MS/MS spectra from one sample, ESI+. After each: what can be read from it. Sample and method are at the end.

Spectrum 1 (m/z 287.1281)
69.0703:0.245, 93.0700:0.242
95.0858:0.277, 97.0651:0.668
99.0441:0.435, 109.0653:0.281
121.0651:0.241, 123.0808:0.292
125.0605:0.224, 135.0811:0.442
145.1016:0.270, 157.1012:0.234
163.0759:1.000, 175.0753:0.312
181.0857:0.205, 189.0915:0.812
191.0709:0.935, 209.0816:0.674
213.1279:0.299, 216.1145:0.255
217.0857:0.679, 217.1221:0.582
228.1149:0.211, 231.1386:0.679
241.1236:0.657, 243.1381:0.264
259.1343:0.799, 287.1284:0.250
Composition C17H19O4+; not identified further. (p = 0.99). RT 4.8 min.
Peak formulas, by exact mass: 287.1284 C17H19O4+ precursor; 259.1343 C16H19O3+ (CO lost); 243.1381 C16H19O2+ (CO2 lost); 241.1236 C16H17O2+ (CH2O2 lost); 231.1386 C15H19O2+ (C2O2 lost); 228.1149 C15H16O2+•; 217.1221 C14H17O2+ (C3H2O2 lost); 217.0857 C13H13O3+ (C4H6O lost); 216.1145 C14H16O2+•; 213.1279 C15H17O+ (C2H2O3 lost); 209.0816 C11H13O4+ (C6H6 lost); 191.0709 C11H11O3+ (C6H8O lost); 189.0915 C12H13O2+ (C5H6O2 lost); 181.0857 C10H13O3+; 175.0753 C11H11O2+; 163.0759 C10H11O2+; 157.1012 C12H13+; 145.1016 C11H13+; 135.0811 C9H11O+; 125.0605 C7H9O2+; 121.0651 C8H9O+; 109.0653 C7H9O+; 99.0441 C5H7O2+; 97.0651 C6H9O+; 95.0858 C7H11+; 93.0700 C7H9+; 69.0703 C5H9+

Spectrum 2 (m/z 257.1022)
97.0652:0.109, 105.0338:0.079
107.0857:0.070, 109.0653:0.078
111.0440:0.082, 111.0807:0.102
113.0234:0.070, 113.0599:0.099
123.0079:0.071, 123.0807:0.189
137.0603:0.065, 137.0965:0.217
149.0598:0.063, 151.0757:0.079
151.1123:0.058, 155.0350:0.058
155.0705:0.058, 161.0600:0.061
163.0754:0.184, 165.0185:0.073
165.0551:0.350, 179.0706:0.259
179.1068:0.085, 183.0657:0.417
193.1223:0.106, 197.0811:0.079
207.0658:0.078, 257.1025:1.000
Ion formula probably C12H17O6+. (p = 0.87). RT 3.8 min.
Peak formulas, by exact mass: 257.1025 C12H17O6+ precursor; 207.0658 C11H11O4+ (CH6O2 lost); 197.0811 C10H13O4+ (C2H4O2 lost); 183.0657 C9H11O4+ (C3H6O2 lost); 179.1068 C11H15O2+ (CH2O4 lost); 179.0706 C10H11O3+ (C2H6O3 lost); 165.0551 C9H9O3+ (C3H8O3 lost); 163.0754 C10H11O2+ (C2H6O4 lost); 161.0600 C10H9O2+ (C2H8O4 lost); 155.0705 C8H11O3+; 155.0350 C7H7O4+; 151.1123 C10H15O+; 151.0757 C9H11O2+; 149.0598 C9H9O2+; 137.0965 C9H13O+; 137.0603 C8H9O2+; 113.0599 C6H9O2+; 113.0234 C5H5O3+; 111.0807 C7H11O+; 111.0440 C6H7O2+; 109.0653 C7H9O+; 107.0857 C8H11+; 105.0338 C7H5O+; 97.0652 C6H9O+

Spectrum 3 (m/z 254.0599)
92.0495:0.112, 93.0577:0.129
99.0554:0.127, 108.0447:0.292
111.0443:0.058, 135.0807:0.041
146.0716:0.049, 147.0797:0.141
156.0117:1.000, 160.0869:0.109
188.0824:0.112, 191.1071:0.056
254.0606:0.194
Likely formula C10H11N3O3S ([M+H]+, ion C10H12N3O3S+). Class: Benzene and substituted derivatives. (p = 0.97). RT 2.9 min.
Peak formulas, by exact mass: 254.0606 C10H12N3O3S+ precursor; 188.0824 C10H10N3O+ (H2O2S lost); 160.0869 C9H10N3+ (CH2O3S lost); 156.0117 C6H6NO2S+ (C4H6N2O lost); 147.0797 C8H9N3+•; 146.0716 C8H8N3+; 135.0807 C9H11O+; 111.0443 C6H7O2+; 108.0447 C6H6NO+; 99.0554 C4H7N2O+; 93.0577 C6H7N+•; 92.0495 C6H6N+

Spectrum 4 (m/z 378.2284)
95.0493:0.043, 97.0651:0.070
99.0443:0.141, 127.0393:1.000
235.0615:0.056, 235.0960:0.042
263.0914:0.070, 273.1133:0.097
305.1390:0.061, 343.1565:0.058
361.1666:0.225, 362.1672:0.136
Composition C21H32NO5+; not identified further. (p = 1.00). RT 4.9 min.
Peak formulas, by exact mass: 305.1390 C17H21O5+ (C4H11N lost); 263.0914 C14H15O5+; 235.0960 C13H15O4+; 235.0615 C12H11O5+; 127.0393 C6H7O3+; 99.0443 C5H7O2+; 97.0651 C6H9O+; 95.0493 C6H7O+

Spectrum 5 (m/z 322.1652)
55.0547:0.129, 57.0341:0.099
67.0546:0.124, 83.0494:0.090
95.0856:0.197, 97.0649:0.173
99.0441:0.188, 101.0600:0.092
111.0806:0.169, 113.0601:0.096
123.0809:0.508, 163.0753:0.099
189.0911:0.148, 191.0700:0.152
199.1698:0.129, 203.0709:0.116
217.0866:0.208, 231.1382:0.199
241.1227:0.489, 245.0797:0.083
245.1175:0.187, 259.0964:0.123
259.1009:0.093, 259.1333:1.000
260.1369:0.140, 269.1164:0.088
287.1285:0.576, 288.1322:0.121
Likely formula C17H20O5 ([M+NH4]+, ion C17H24NO5+). (p = 0.99). RT 4.6 min.
Peak formulas, by exact mass: 287.1285 C17H19O4+ (H2O + NH3 lost); 259.1333 C16H19O3+ (CH5NO2 lost); 259.0964 C15H15O4+ (C2H9NO lost); 245.1175 C15H17O3+ (C2H7NO2 lost); 241.1227 C16H17O2+ (CH7NO3 lost); 231.1382 C15H19O2+ (C2H5NO3 lost); 217.0866 C13H13O3+; 203.0709 C12H11O3+; 191.0700 C11H11O3+; 189.0911 C12H13O2+; 163.0753 C10H11O2+; 113.0601 C6H9O2+; 111.0806 C7H11O+; 101.0600 C5H9O2+; 99.0441 C5H7O2+; 97.0649 C6H9O+; 95.0856 C7H11+; 83.0494 C5H7O+; 67.0546 C5H7+; 57.0341 C3H5O+; 55.0547 C4H7+

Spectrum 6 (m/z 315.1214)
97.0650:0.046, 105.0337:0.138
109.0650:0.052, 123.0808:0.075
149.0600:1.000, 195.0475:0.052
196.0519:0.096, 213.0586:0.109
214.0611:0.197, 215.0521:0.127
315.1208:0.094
Composition C16H20NaO5+; not identified further. This ion alone may not settle the call. (p = 0.95). RT 4.3 min.
Peak formulas, by exact mass: 315.1208 C16H20NaO5+ precursor; 214.0611 C11H11NaO3+•; 149.0600 C9H9O2+; 109.0650 C7H9O+; 105.0337 C7H5O+; 97.0650 C6H9O+

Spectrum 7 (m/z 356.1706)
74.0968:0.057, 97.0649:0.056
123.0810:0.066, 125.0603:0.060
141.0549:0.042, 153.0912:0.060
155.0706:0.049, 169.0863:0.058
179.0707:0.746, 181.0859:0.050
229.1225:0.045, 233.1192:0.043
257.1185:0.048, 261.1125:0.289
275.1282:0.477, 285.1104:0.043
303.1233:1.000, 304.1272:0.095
Likely formula C17H22O7 ([M+NH4]+, ion C17H26NO7+). (p = 0.95). RT 3.9 min.
Peak formulas, by exact mass: 303.1233 C17H19O5+ (2 H2O + NH3 lost); 275.1282 C16H19O4+ (CH7NO3 lost); 261.1125 C15H17O4+ (C2H9NO3 lost); 257.1185 C16H17O3+ (CH9NO4 lost); 229.1225 C15H17O2+; 181.0859 C10H13O3+; 179.0707 C10H11O3+; 169.0863 C9H13O3+; 155.0706 C8H11O3+; 153.0912 C9H13O2+; 141.0549 C7H9O3+; 125.0603 C7H9O2+; 97.0649 C6H9O+

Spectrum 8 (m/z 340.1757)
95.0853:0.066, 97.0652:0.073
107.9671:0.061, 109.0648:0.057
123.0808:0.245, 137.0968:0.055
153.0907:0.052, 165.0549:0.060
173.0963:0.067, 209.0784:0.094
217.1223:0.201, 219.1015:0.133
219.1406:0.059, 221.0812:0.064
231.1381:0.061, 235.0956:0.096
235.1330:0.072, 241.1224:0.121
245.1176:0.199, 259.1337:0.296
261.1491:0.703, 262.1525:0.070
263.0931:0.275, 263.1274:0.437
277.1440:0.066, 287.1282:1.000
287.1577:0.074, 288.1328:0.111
Likely formula C17H22O6 ([M+NH4]+, ion C17H26NO6+). (p = 0.97). RT 4.2 min.
Peak formulas, by exact mass: 287.1282 C17H19O4+ (2 H2O + NH3 lost); 277.1440 C16H21O4+ (CH5NO2 lost); 263.1274 C15H19O4+ (C2H7NO2 lost); 261.1491 C16H21O3+ (CH5NO3 lost); 259.1337 C16H19O3+ (CH7NO3 lost); 245.1176 C15H17O3+ (C2H9NO3 lost); 241.1224 C16H17O2+ (CH9NO4 lost); 235.1330 C14H19O3+; 231.1381 C15H19O2+; 221.0812 C12H13O4+; 219.1015 C13H15O3+; 217.1223 C14H17O2+; 173.0963 C12H13O+; 165.0549 C9H9O3+; 153.0907 C9H13O2+; 137.0968 C9H13O+; 109.0648 C7H9O+; 97.0652 C6H9O+; 95.0853 C7H11+

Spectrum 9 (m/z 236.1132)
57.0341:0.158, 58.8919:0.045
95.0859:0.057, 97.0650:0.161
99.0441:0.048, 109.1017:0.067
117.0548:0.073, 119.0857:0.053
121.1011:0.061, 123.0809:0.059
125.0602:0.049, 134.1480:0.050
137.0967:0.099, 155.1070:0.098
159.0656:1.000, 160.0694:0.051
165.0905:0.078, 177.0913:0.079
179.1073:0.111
Composition C9H18NO6+; not identified further. (p = 0.99). RT 2.9 min.
Chance of each structure for C9H14O6 [M+NH4]+: triacetin, CC(=O)OCC(COC(C)=O)OC(C)=O: 0.44; something else: 0.56
Peak formulas, by exact mass: 159.0656 C7H11O4+ (C2H7NO2 lost); 125.0602 C7H9O2+; 117.0548 C5H9O3+; 109.1017 C8H13+; 99.0441 C5H7O2+; 97.0650 C6H9O+; 95.0859 C7H11+; 57.0341 C3H5O+

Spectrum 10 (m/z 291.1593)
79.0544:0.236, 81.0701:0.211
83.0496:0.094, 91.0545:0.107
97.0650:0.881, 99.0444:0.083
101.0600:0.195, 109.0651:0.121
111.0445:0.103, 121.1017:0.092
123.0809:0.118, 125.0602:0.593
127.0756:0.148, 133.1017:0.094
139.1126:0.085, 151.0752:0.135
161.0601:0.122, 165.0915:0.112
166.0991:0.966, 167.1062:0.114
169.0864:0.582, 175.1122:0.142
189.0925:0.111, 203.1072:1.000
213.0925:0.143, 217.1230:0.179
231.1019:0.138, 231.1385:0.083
Likely formula C17H22O4 ([M+H]+, ion C17H23O4+). (p = 0.90). RT 4.8 min.
Peak formulas, by exact mass: 231.1385 C15H19O2+ (C2H4O2 lost); 231.1019 C14H15O3+ (C3H8O lost); 217.1230 C14H17O2+ (C3H6O2 lost); 203.1072 C13H15O2+ (C4H8O2 lost); 175.1122 C12H15O+; 169.0864 C9H13O3+; 167.1062 C10H15O2+; 166.0991 C10H14O2+•; 165.0915 C10H13O2+; 161.0601 C10H9O2+; 151.0752 C9H11O2+; 139.1126 C9H15O+; 133.1017 C10H13+; 127.0756 C7H11O2+; 125.0602 C7H9O2+; 121.1017 C9H13+; 111.0445 C6H7O2+; 109.0651 C7H9O+; 101.0600 C5H9O2+; 99.0444 C5H7O2+; 97.0650 C6H9O+; 91.0545 C7H7+; 83.0496 C5H7O+; 81.0701 C6H9+; 79.0544 C6H7+

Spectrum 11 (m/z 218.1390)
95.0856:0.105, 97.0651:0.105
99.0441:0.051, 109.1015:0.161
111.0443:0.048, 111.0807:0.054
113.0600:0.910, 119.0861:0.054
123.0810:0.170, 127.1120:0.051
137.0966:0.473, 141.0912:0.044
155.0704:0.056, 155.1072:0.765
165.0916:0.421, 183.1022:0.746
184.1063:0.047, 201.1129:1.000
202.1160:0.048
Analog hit: gamma-Octanolactone | CCCCC1CCC(=O)O1 | [M+NH4]+ | delta +58.0055 | +C2H2O2. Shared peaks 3, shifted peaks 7. Formula C10H16O4, [M+NH4]+. Treat the relationship as a lead only. RT 2.8 min.
Peak formulas, by exact mass: 201.1129 C10H17O4+ (NH3 lost); 183.1022 C10H15O3+ (H2O + NH3 lost); 165.0916 C10H13O2+ (2 H2O + NH3 lost); 155.1072 C9H15O2+ (CH5NO2 lost); 141.0912 C8H13O2+ (C2H7NO2 lost); 113.0600 C6H9O2+

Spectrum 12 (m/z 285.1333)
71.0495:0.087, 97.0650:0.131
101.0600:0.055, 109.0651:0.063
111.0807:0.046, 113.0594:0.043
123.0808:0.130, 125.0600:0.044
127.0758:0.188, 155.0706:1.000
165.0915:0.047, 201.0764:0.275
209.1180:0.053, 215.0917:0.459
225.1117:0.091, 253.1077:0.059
Composition C14H21O6+; not identified further. (p = 0.98). RT 3.2 min.
Peak formulas, by exact mass: 253.1077 C13H17O5+ (CH4O lost); 225.1117 C12H17O4+ (C2H4O2 lost); 215.0917 C10H15O5+ (C4H6O lost); 209.1180 C12H17O3+ (C2H4O3 lost); 201.0764 C9H13O5+ (C5H8O lost); 165.0915 C10H13O2+; 155.0706 C8H11O3+; 127.0758 C7H11O2+; 125.0600 C7H9O2+; 113.0594 C6H9O2+; 111.0807 C7H11O+; 109.0651 C7H9O+; 101.0600 C5H9O2+; 97.0650 C6H9O+; 71.0495 C4H7O+

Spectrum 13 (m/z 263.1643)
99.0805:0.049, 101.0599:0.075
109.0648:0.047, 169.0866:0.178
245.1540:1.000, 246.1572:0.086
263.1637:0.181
Composition C16H23O3+; not identified further. (p = 0.97). RT 4.9 min.
Peak formulas, by exact mass: 263.1637 C16H23O3+ precursor; 245.1540 C16H21O2+ (H2O lost); 169.0866 C9H13O3+ (C7H10 lost); 109.0648 C7H9O+; 101.0599 C5H9O2+; 99.0805 C6H11O+

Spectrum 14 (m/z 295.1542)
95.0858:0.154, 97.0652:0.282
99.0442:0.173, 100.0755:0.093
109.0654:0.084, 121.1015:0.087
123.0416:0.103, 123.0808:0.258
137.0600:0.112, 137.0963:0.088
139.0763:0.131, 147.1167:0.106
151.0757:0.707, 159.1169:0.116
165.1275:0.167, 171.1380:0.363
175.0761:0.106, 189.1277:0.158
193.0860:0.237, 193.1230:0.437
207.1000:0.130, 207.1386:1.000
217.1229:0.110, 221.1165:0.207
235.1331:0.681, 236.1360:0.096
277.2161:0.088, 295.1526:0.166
Likely formula C16H22O5 ([M+H]+, ion C16H23O5+). (p = 0.89). RT 4.7 min.
Peak formulas, by exact mass: 295.1526 C16H23O5+ precursor; 235.1331 C14H19O3+ (C2H4O2 lost); 217.1229 C14H17O2+ (C2H6O3 lost); 207.1386 C13H19O2+ (C3H4O3 lost); 193.1230 C12H17O2+; 193.0860 C11H13O3+; 189.1277 C13H17O+; 175.0761 C11H11O2+; 171.1380 C10H19O2+; 165.1275 C11H17O+; 159.1169 C12H15+; 151.0757 C9H11O2+; 147.1167 C11H15+; 139.0763 C8H11O2+; 137.0963 C9H13O+; 137.0600 C8H9O2+; 121.1015 C9H13+; 109.0654 C7H9O+; 99.0442 C5H7O2+; 97.0652 C6H9O+; 95.0858 C7H11+

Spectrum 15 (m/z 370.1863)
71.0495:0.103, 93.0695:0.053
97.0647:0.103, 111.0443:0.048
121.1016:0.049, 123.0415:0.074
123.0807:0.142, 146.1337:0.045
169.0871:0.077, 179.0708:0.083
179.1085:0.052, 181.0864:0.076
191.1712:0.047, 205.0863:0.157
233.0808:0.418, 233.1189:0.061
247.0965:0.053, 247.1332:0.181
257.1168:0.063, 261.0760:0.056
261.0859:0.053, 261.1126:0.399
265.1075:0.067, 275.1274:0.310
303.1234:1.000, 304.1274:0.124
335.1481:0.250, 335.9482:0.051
Likely formula C18H24O7 ([M+NH4]+, ion C18H28NO7+). (p = 0.97). RT 4.3 min.
Peak formulas, by exact mass: 303.1234 C17H19O5+ (CH9NO2 lost); 275.1274 C16H19O4+ (C2H9NO3 lost); 265.1075 C14H17O5+; 261.1126 C15H17O4+; 257.1168 C16H17O3+; 247.1332 C15H19O3+; 205.0863 C12H13O3+; 181.0864 C10H13O3+; 179.0708 C10H11O3+; 169.0871 C9H13O3+; 121.1016 C9H13+; 111.0443 C6H7O2+; 97.0647 C6H9O+; 93.0695 C7H9+; 71.0495 C4H7O+

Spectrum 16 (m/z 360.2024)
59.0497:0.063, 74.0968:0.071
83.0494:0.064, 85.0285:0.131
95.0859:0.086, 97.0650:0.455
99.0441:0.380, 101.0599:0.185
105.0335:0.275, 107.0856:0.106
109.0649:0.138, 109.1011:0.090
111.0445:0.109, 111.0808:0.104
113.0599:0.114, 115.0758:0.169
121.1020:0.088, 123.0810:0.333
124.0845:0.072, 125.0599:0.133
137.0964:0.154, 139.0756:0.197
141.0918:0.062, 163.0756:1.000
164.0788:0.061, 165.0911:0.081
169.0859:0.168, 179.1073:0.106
Precursor ion composition C17H30NO7+; no structure assigned. RT 3.4 min.
Peak formulas, by exact mass: 179.1073 C11H15O2+; 169.0859 C9H13O3+; 165.0911 C10H13O2+; 163.0756 C10H11O2+; 141.0918 C8H13O2+; 139.0756 C8H11O2+; 137.0964 C9H13O+; 125.0599 C7H9O2+; 121.1020 C9H13+; 115.0758 C6H11O2+; 113.0599 C6H9O2+; 111.0808 C7H11O+; 111.0445 C6H7O2+; 109.1011 C8H13+; 109.0649 C7H9O+; 107.0856 C8H11+; 105.0335 C7H5O+; 101.0599 C5H9O2+; 99.0441 C5H7O2+; 97.0650 C6H9O+; 95.0859 C7H11+; 85.0285 C4H5O2+; 83.0494 C5H7O+; 59.0497 C3H7O+

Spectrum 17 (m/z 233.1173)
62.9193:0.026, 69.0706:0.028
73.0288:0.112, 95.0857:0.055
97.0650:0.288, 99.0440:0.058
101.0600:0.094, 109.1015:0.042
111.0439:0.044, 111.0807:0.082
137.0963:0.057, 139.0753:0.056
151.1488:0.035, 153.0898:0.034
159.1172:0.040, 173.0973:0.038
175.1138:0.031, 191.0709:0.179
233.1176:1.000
Composition C14H17O3+; not identified further. Class: Benzene and substituted derivatives. (p = 0.97). RT 4.3 min.
Peak formulas, by exact mass: 233.1176 C14H17O3+ precursor; 191.0709 C11H11O3+ (C3H6 lost); 173.0973 C12H13O+ (C2H4O2 lost); 159.1172 C12H15+ (C2H2O3 lost); 139.0753 C8H11O2+ (C6H6O lost); 137.0963 C9H13O+ (C5H4O2 lost); 111.0807 C7H11O+; 111.0439 C6H7O2+; 109.1015 C8H13+; 101.0600 C5H9O2+; 99.0440 C5H7O2+; 97.0650 C6H9O+; 95.0857 C7H11+; 73.0288 C3H5O2+; 69.0706 C5H9+

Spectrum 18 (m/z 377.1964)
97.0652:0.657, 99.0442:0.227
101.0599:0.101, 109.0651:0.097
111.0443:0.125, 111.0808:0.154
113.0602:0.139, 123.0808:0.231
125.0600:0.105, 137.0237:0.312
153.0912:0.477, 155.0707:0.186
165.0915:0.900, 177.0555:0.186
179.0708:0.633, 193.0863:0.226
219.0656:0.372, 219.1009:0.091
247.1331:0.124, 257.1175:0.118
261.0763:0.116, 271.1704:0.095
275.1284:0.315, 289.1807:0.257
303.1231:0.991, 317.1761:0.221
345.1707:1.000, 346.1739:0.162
Likely formula C21H28O6 ([M+H]+, ion C21H29O6+). (p = 0.95). RT 4.6 min.
Peak formulas, by exact mass: 345.1707 C20H25O5+ (CH4O lost); 317.1761 C19H25O4+ (C2H4O2 lost); 303.1231 C17H19O5+ (C4H10O lost); 289.1807 C18H25O3+ (C3H4O3 lost); 275.1284 C16H19O4+; 271.1704 C18H23O2+; 261.0763 C14H13O5+; 257.1175 C16H17O3+; 247.1331 C15H19O3+; 219.0656 C12H11O4+; 193.0863 C11H13O3+; 179.0708 C10H11O3+; 177.0555 C10H9O3+; 165.0915 C10H13O2+; 155.0707 C8H11O3+; 153.0912 C9H13O2+; 137.0237 C7H5O3+; 125.0600 C7H9O2+; 113.0602 C6H9O2+; 111.0808 C7H11O+; 111.0443 C6H7O2+; 109.0651 C7H9O+; 101.0599 C5H9O2+; 99.0442 C5H7O2+; 97.0652 C6H9O+

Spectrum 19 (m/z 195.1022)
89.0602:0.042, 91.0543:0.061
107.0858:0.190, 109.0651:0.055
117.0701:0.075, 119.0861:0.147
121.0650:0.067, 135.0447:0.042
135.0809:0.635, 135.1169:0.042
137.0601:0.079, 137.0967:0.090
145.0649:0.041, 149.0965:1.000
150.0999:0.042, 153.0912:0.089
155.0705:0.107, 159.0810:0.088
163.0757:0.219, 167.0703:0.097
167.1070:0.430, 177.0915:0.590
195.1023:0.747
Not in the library, but it fragments like Terrecyclic Acid (C=C1C(=O)CC2C3CCC(C(=O)O)C12CC3(C)C) offset by -54.0470 = -C4H6. (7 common, 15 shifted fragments) So [M+H]+ of C11H14O3. The link is tentative. RT 4.0 min.
Peak formulas, by exact mass: 195.1023 C11H15O3+ precursor; 177.0915 C11H13O2+ (H2O lost); 167.1070 C10H15O2+ (CO lost); 159.0810 C11H11O+ (2 H2O lost); 153.0912 C9H13O2+ (C2H2O lost); 149.0965 C10H13O+ (CH2O2 lost); 135.0809 C9H11O+ (C2H4O2 lost); 121.0650 C8H9O+ (C3H6O2 lost); 119.0861 C9H11+ (C2H4O3 lost); 117.0701 C9H9+ (C2H6O3 lost); 109.0651 C7H9O+ (C4H6O2 lost); 107.0858 C8H11+ (C3H4O3 lost); 91.0543 C7H7+

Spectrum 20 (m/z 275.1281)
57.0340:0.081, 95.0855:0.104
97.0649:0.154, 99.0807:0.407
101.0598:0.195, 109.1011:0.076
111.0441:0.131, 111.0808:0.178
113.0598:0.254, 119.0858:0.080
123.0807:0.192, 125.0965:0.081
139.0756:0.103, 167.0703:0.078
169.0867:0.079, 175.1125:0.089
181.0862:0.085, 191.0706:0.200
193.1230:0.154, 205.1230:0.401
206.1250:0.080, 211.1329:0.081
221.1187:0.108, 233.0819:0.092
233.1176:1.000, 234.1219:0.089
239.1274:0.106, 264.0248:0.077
Composition C16H19O4+; not identified further. (p = 0.97). RT 4.3 min.
Peak formulas, by exact mass: 233.1176 C14H17O3+ (C2H2O lost); 233.0819 C13H13O4+ (C3H6 lost); 221.1187 C13H17O3+ (C3H2O lost); 205.1230 C13H17O2+ (C3H2O2 lost); 193.1230 C12H17O2+ (C4H2O2 lost); 191.0706 C11H11O3+ (C5H8O lost); 181.0862 C10H13O3+ (C6H6O lost); 175.1125 C12H15O+; 169.0867 C9H13O3+; 167.0703 C9H11O3+; 139.0756 C8H11O2+; 125.0965 C8H13O+; 119.0858 C9H11+; 113.0598 C6H9O2+; 111.0808 C7H11O+; 111.0441 C6H7O2+; 109.1011 C8H13+; 101.0598 C5H9O2+; 99.0807 C6H11O+; 97.0649 C6H9O+; 95.0855 C7H11+; 57.0340 C3H5O+

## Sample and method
Source: Homo sapiens
Mass spectrometer: Q Exactive
Preparation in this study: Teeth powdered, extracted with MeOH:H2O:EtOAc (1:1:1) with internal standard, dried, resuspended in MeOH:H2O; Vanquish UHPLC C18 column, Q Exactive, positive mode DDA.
Material: tooth crown (enamel and dentin)
Treatment: peroxymonosulfate bleaching
Method: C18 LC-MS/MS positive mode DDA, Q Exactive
Data set: phase 3 300 human teeth samples
Keywords: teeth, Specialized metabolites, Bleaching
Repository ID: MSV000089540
